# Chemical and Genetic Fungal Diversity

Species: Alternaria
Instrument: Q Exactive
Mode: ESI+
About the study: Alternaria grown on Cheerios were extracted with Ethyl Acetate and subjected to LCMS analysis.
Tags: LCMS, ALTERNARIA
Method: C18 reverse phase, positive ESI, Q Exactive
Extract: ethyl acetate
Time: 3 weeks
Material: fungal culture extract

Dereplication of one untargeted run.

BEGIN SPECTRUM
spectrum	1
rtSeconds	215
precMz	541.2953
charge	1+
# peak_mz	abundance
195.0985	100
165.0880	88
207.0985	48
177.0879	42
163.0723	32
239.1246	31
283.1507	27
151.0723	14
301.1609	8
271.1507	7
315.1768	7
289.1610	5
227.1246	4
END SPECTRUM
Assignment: Unknown.

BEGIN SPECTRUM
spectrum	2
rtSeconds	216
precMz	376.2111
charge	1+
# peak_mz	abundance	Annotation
376.2108	100	precursor
330.2055	21	C20H28NO3+ (CH2O2 lost)
161.1196	4	C11H15N+•
358.2005	4	C21H28NO4+ (H2O lost)
331.2094	3
162.0909	2	C10H12NO+
359.1458	2
274.1435	2	C16H20NO3+
202.1586	1	C14H20N+
275.1246	1
244.1690	1	C16H22NO+
135.1040	1
320.1487	1	C17H22NO5+ (C4H8 lost)
146.0959	1	C10H12N+
174.1273	1	C12H16N+
314.2108	1	C20H28NO2+ (CH2O3 lost)
160.1116	1	C11H14N+
END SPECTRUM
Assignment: Best ion formula, uncertain: C21H30NO5+. (p = 0.65).
Chance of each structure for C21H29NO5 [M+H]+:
  CCC1C2C(CCCN3C(C4CCC(=O)O4)CCC23)OC12C=C(C)C(=O)O2 0.20
  none of these 0.80

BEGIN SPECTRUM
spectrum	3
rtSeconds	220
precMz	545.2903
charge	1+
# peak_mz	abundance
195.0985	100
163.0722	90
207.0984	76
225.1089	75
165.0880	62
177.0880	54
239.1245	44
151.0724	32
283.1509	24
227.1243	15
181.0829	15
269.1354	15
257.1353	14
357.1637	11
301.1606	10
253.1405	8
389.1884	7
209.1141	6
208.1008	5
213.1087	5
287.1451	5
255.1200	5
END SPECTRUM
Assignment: Not annotated.

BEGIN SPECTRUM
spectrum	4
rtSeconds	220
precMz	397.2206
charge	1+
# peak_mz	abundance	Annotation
361.1991	100	C21H29O5+ (2 H2O lost)
343.1891	97	C21H27O4+ (3 H2O lost)
379.2101	59	C21H31O6+ (H2O lost)
109.1010	58	C8H13+
145.1009	50	C11H13+
325.1781	42	C21H25O3+ (H8O4 lost)
175.0750	42	C11H11O2+
143.1063	39	C8H15O2+
125.0956	38	C8H13O+
159.1163	38	C12H15+
209.1529	36	C13H21O2+
107.0853	36	C8H11+
95.0853	35	C7H11+
119.0854	35	C9H11+
81.0698	35	C6H9+
147.1164	34	C11H15+
191.1062	34	C12H15O2+
177.0545	32	C10H9O3+
173.0957	32	C12H13O+
297.1839	31	C20H25O2+
133.1008	31	C10H13+
233.1527	31	C15H21O2+
END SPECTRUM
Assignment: The ion is C21H33O7+. (p = 1.00)

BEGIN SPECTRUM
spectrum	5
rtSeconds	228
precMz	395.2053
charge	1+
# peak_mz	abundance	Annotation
197.0805	100	C10H13O4+
151.1115	51	C10H15O+
359.1844	43	C21H27O5+ (2 H2O lost)
207.1375	38	C13H19O2+
133.1009	31	C10H13+
95.0853	28	C7H11+
179.0700	27	C10H11O3+
151.0751	27	C9H11O2+
125.0959	25	C8H13O+
93.0697	24	C7H9+
109.1010	23	C8H13+
145.1009	23	C11H13+
161.1322	22	C12H17+
153.0545	22	C8H9O3+
107.0854	22	C8H11+
123.0438	22	C7H7O2+
377.1956	21	C21H29O6+ (H2O lost)
121.1010	20	C9H13+
189.1271	19	C13H17O+
119.0853	18	C9H11+
189.0907	18	C12H13O2+
235.0957	17	C13H15O4+
END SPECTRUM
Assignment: Likely formula C21H30O7 ([M+H]+, ion C21H31O7+). (p = 0.80)

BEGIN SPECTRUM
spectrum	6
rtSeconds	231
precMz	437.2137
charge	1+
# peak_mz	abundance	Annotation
437.2118	100	precursor
419.2032	92	C21H32NaO7+ (H2O lost)
401.1927	31
420.2062	11
317.1715	9	C17H26NaO4+
274.0704	8
405.1874	7	C20H30NaO7+ (CH4O lost)
357.2025	6	C20H30NaO4+ (CH4O4 lost)
275.0739	5	C9H16NaO8+
402.1970	5
319.1871	5	C17H28NaO4+
297.1221	4
418.1892	4
END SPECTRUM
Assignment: Likely formula C21H34O8 ([M+Na]+, ion C21H34NaO8+). (p = 0.95)

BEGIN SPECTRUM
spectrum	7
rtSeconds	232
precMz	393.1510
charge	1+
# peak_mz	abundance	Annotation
375.1404	100	C18H24NaO7+ (H2O lost)
357.1300	54
393.1494	27	precursor
376.1441	12
313.1403	9	C17H22NaO4+ (CH4O4 lost)
329.1352	7	C17H22NaO5+ (CH2O2 + H2O lost)
358.1334	7
149.0231	6	C8H5O3+
157.0866	5	C8H13O3+
END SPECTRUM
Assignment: Likely formula C18H26O8 ([M+Na]+, ion C18H26NaO8+). (p = 0.98).
Chance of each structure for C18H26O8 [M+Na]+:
  O=C(O)C1CCC(CCC2CCC(C(=O)O)C(C(=O)O)C2)CC1C(=O)O 0.07
  O=C(O)CCC1(CCC(=O)O)C=CCCC1(CCC(=O)O)CCC(=O)O (in silico) 0.05
  C=CCCCCCCCCC1CC2(OC(=O)C(O)C2(O)C(=O)O)C(=O)O1 0.04
  CC(C1CCCC(C(=O)O)C1C(=O)O)C1CCCC(C(=O)O)C1C(=O)O 0.04
  none of these 0.80

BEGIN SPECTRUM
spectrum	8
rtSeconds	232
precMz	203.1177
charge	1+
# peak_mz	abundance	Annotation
144.0805	100	C10H10N+ (C2H5NO lost)
147.1164	7	C11H15+ (CN2O lost)
145.0839	7
95.0853	7	C7H11+
109.1010	6	C8H13+ (C4H2N2O lost)
119.0853	5	C9H11+ (C3H4N2O lost)
133.1009	5	C10H13+ (C2H2N2O lost)
105.0697	4	C8H9+ (C4H6N2O lost)
END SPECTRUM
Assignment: Likely formula C12H14N2O ([M+H]+, ion C12H15N2O+). Class: Indoles and derivatives. (p = 0.90).
Chance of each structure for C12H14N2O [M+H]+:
  N-Acetyltryptamine, CC(=O)NCCc1c[nH]c2ccccc12 0.19
  none of these 0.81

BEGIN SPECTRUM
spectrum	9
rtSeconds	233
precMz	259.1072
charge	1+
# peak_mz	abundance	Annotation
156.0805	100	C11H10N+
173.1070	85	C11H13N2+ (C3H2O3 lost)
215.1174	42	C13H15N2O+ (CO2 lost)
130.0649	27	C9H8N+
199.0863	18	C12H11N2O+ (C2H4O2 lost)
171.0913	16	C11H11N2+ (C3H4O3 lost)
144.0805	10	C10H10N+
200.0704	9	C12H10NO2+ (C2H5NO lost)
217.0978	8
231.0649	7
213.1018	7	C13H13N2O+ (CH2O2 lost)
230.0890	6
157.0840	6
198.0908	6	C13H12NO+ (CH3NO2 lost)
154.0647	5	C11H8N+
174.1102	5
240.0732	4
172.0990	4
END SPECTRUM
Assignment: Likely formula C14H14N2O3 ([M+H]+, ion C14H15N2O3+). (p = 0.89)

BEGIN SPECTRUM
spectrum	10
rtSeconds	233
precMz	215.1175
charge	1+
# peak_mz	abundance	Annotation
156.0804	100	C11H10N+ (C2H5NO lost)
173.1071	65	C11H13N2+ (C2H2O lost)
130.0649	29	C9H8N+ (C4H7NO lost)
215.1176	13	precursor
172.0978	8
157.0839	7
198.0910	5	C13H12NO+ (NH3 lost)
END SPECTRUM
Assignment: The ion is C13H15N2O+. (p = 1.00) Co-elutes with 9, which gives this ion as a fragment: possibly formed in the source.

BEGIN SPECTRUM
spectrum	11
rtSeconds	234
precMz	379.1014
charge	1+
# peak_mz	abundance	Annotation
269.0802	100	C16H13O4+
255.0645	79	C15H11O4+
343.0800	74	C18H15O7+ (2 H2O lost)
273.0749	60	C15H13O5+
297.0749	50	C17H13O5+ (CH6O4 lost)
281.0800	36	C17H13O4+ (CH6O5 lost)
361.0912	32	C18H17O8+ (H2O lost)
229.0853	29	C14H13O3+
231.0646	27	C13H11O4+
227.0695	26	C14H11O3+
325.0696	22	C18H13O6+ (3 H2O lost)
343.1888	18
315.0855	16	C17H15O6+ (CH2O2 + H2O lost)
301.0699	15	C16H13O6+ (C2H6O3 lost)
287.0907	15	C16H15O5+ (C2H4O4 lost)
145.1009	14	C11H13+
187.1476	14
253.0851	13	C16H13O3+
361.2003	12
205.0850	11	C12H13O3+
107.0852	11	C8H11+
245.0802	11	C14H13O4+
END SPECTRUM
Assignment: Likely formula C18H18O9 ([M+H]+, ion C18H19O9+). (p = 0.97).
Chance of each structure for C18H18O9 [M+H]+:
  Alternatain C, COc1cc(O)c2c(c1)C1=CC3OC(O)(C(=O)O)CC3(O)CC1(C)OC2=O 0.38
  none of these 0.62

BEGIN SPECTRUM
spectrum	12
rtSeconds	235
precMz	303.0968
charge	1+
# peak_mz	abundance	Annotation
276.0860	100	C14H14NO5+ (HCN lost)
303.0963	87	precursor
285.0865	47	C15H13N2O4+ (H2O lost)
258.0755	44	C14H12NO4+ (CH3NO lost)
231.0647	22	C13H11O4+ (C2H4N2O lost)
286.0675	14
204.0650	13	C11H10NO3+ (C4H5NO2 lost)
186.0546	10	C11H8NO2+
277.0894	9
257.0440	7	C14H9O5+ (CH6N2 lost)
113.0595	7	C6H9O2+
240.0648	6	C14H10NO3+ (CH5NO2 lost)
120.0442	5	C7H6NO+
142.0860	5
END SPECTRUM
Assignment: Best ion formula, uncertain: C15H15N2O5+. (p = 0.89)
